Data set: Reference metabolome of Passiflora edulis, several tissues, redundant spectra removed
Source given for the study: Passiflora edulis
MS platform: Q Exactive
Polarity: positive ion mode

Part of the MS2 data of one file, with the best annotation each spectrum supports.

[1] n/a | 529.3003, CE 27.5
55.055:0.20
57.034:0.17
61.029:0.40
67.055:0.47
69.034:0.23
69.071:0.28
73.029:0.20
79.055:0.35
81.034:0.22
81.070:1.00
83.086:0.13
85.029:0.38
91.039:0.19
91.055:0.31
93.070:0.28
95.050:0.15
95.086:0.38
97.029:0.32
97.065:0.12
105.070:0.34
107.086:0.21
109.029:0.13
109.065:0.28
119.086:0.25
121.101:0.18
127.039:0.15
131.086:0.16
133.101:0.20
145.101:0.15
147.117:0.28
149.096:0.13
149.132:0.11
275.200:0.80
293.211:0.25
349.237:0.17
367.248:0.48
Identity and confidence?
The ion is C27H45O10+. (p = 0.95).
Annotated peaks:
  m/z 55.055 C4H7+
  m/z 57.034 C3H5O+
  m/z 61.029 C2H5O2+
  m/z 67.055 C5H7+
  m/z 69.034 C4H5O+
  m/z 69.071 C5H9+
  m/z 73.029 C3H5O2+
  m/z 79.055 C6H7+
  m/z 81.034 C5H5O+
  m/z 81.070 C6H9+
  m/z 83.086 C6H11+
  m/z 85.029 C4H5O2+
  m/z 91.039 C3H7O3+
  m/z 91.055 C7H7+
  m/z 93.070 C7H9+
  m/z 95.050 C6H7O+
  m/z 95.086 C7H11+
  m/z 97.029 C5H5O2+
  m/z 97.065 C6H9O+
  m/z 105.070 C8H9+
  m/z 107.086 C8H11+
  m/z 109.029 C6H5O2+
  m/z 109.065 C7H9O+
  m/z 119.086 C9H11+
  m/z 121.101 C9H13+
  m/z 127.039 C6H7O3+
  m/z 131.086 C10H11+
  m/z 133.101 C10H13+
  m/z 145.101 C11H13+
  m/z 147.117 C11H15+
  m/z 149.096 C10H13O+
  m/z 149.132 C11H17+
  m/z 275.200 C18H27O2+
  m/z 349.237 C21H33O4+
  m/z 367.248 C21H35O5+
Ranked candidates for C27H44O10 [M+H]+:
  0.11 CCC=CCC1C(=O)C=CC1CCCCCCCC(=O)OCC(O)COC1OC(CO)C(O)C(O)C1O
  0.89 other

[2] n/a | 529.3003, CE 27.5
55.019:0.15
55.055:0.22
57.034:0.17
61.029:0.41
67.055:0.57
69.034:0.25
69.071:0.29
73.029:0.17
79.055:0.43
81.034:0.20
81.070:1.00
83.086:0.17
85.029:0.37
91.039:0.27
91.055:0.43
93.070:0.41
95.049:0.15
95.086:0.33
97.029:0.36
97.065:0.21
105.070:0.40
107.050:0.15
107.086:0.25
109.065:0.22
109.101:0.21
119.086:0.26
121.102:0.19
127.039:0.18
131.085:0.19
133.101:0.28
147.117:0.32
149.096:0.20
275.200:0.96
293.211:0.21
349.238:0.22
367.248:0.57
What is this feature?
The ion is C27H45O10+. (p = 0.95).
Annotated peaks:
  m/z 55.019 C3H3O+
  m/z 55.055 C4H7+
  m/z 57.034 C3H5O+
  m/z 61.029 C2H5O2+
  m/z 67.055 C5H7+
  m/z 69.034 C4H5O+
  m/z 69.071 C5H9+
  m/z 73.029 C3H5O2+
  m/z 79.055 C6H7+
  m/z 81.034 C5H5O+
  m/z 81.070 C6H9+
  m/z 83.086 C6H11+
  m/z 85.029 C4H5O2+
  m/z 91.039 C3H7O3+
  m/z 91.055 C7H7+
  m/z 93.070 C7H9+
  m/z 95.049 C6H7O+
  m/z 95.086 C7H11+
  m/z 97.029 C5H5O2+
  m/z 97.065 C6H9O+
  m/z 105.070 C8H9+
  m/z 107.050 C7H7O+
  m/z 107.086 C8H11+
  m/z 109.065 C7H9O+
  m/z 109.101 C8H13+
  m/z 119.086 C9H11+
  m/z 121.102 C9H13+
  m/z 127.039 C6H7O3+
  m/z 131.085 C10H11+
  m/z 133.101 C10H13+
  m/z 147.117 C11H15+
  m/z 149.096 C10H13O+
  m/z 275.200 C18H27O2+
  m/z 293.211 C18H29O3+
  m/z 349.238 C21H33O4+
  m/z 367.248 C21H35O5+
Ranked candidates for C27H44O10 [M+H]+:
  0.11 CCC=CCC1C(=O)C=CC1CCCCCCCC(=O)OCC(O)COC1OC(CO)C(O)C(O)C1O
  0.89 other

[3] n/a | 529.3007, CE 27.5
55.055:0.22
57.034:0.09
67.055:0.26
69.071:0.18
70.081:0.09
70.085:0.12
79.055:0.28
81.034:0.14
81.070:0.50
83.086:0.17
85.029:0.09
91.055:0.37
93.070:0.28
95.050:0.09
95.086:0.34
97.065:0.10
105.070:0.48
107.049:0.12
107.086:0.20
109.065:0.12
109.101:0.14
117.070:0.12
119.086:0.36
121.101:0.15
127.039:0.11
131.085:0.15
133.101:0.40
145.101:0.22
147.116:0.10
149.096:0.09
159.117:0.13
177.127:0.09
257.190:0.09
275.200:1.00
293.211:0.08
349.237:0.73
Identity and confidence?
The ion is C27H45O10+. (p = 0.95).
Annotated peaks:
  m/z 55.055 C4H7+
  m/z 57.034 C3H5O+
  m/z 67.055 C5H7+
  m/z 69.071 C5H9+
  m/z 79.055 C6H7+
  m/z 81.034 C5H5O+
  m/z 81.070 C6H9+
  m/z 83.086 C6H11+
  m/z 85.029 C4H5O2+
  m/z 91.055 C7H7+
  m/z 93.070 C7H9+
  m/z 95.050 C6H7O+
  m/z 95.086 C7H11+
  m/z 97.065 C6H9O+
  m/z 105.070 C8H9+
  m/z 107.049 C7H7O+
  m/z 107.086 C8H11+
  m/z 109.065 C7H9O+
  m/z 109.101 C8H13+
  m/z 117.070 C9H9+
  m/z 119.086 C9H11+
  m/z 121.101 C9H13+
  m/z 127.039 C6H7O3+
  m/z 131.085 C10H11+
  m/z 133.101 C10H13+
  m/z 145.101 C11H13+
  m/z 147.116 C11H15+
  m/z 149.096 C10H13O+
  m/z 159.117 C12H15+
  m/z 177.127 C12H17O+
  m/z 257.190 C18H25O+
  m/z 275.200 C18H27O2+
  m/z 293.211 C18H29O3+
  m/z 349.237 C21H33O4+
Ranked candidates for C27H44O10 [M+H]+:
  0.11 CCC=CCC1C(=O)C=CC1CCCCCCCC(=O)OCC(O)COC1OC(CO)C(O)C(O)C1O
  0.89 other

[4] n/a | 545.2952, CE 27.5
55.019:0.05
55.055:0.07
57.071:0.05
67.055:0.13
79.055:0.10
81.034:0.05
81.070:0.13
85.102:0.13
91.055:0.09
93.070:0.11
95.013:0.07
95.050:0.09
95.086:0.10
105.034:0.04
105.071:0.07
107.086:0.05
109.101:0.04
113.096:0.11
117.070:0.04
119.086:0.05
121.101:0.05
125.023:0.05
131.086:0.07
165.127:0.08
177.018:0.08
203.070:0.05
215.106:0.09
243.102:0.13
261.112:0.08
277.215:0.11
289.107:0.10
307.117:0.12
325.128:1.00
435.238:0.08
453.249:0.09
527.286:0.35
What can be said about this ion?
The ion is C27H45O11+. (p = 0.93).
Annotated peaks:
  m/z 55.019 C3H3O+
  m/z 55.055 C4H7+
  m/z 57.071 C4H9+
  m/z 67.055 C5H7+
  m/z 79.055 C6H7+
  m/z 81.034 C5H5O+
  m/z 81.070 C6H9+
  m/z 85.102 C6H13+
  m/z 91.055 C7H7+
  m/z 93.070 C7H9+
  m/z 95.013 C5H3O2+
  m/z 95.050 C6H7O+
  m/z 95.086 C7H11+
  m/z 105.034 C7H5O+
  m/z 105.071 C8H9+
  m/z 107.086 C8H11+
  m/z 109.101 C8H13+
  m/z 113.096 C7H13O+
  m/z 117.070 C9H9+
  m/z 119.086 C9H11+
  m/z 121.101 C9H13+
  m/z 125.023 C6H5O3+
  m/z 131.086 C10H11+
  m/z 165.127 C11H17O+
  m/z 177.018 C9H5O4+
  m/z 203.070 C12H11O3+
  m/z 215.106 C14H15O2+
  m/z 243.102 C15H15O3+
  m/z 261.112 C15H17O4+
  m/z 289.107 C16H17O5+
  m/z 325.128 C16H21O7+
  m/z 435.238 C24H35O7+
  m/z 453.249 C24H37O8+
  m/z 527.286 C27H43O10+

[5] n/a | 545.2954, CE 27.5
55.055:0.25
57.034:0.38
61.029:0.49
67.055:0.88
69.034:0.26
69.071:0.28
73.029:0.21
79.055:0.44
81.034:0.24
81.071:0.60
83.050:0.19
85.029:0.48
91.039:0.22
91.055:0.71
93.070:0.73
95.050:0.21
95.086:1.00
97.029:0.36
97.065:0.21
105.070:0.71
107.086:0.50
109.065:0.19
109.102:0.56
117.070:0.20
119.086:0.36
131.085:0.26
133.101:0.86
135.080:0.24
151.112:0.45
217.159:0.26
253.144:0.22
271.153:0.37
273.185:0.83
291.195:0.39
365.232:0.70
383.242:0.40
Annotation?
The ion is C27H45O11+. (p = 0.96).
Annotated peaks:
  m/z 55.055 C4H7+
  m/z 57.034 C3H5O+
  m/z 61.029 C2H5O2+
  m/z 67.055 C5H7+
  m/z 69.034 C4H5O+
  m/z 69.071 C5H9+
  m/z 73.029 C3H5O2+
  m/z 79.055 C6H7+
  m/z 81.034 C5H5O+
  m/z 81.071 C6H9+
  m/z 83.050 C5H7O+
  m/z 85.029 C4H5O2+
  m/z 91.039 C3H7O3+
  m/z 91.055 C7H7+
  m/z 93.070 C7H9+
  m/z 95.050 C6H7O+
  m/z 95.086 C7H11+
  m/z 97.029 C5H5O2+
  m/z 97.065 C6H9O+
  m/z 105.070 C8H9+
  m/z 107.086 C8H11+
  m/z 109.065 C7H9O+
  m/z 109.102 C8H13+
  m/z 117.070 C9H9+
  m/z 119.086 C9H11+
  m/z 131.085 C10H11+
  m/z 133.101 C10H13+
  m/z 135.080 C9H11O+
  m/z 151.112 C10H15O+
  m/z 217.159 C15H21O+
  m/z 253.144 C14H21O4+
  m/z 273.185 C18H25O2+
  m/z 365.232 C21H33O5+
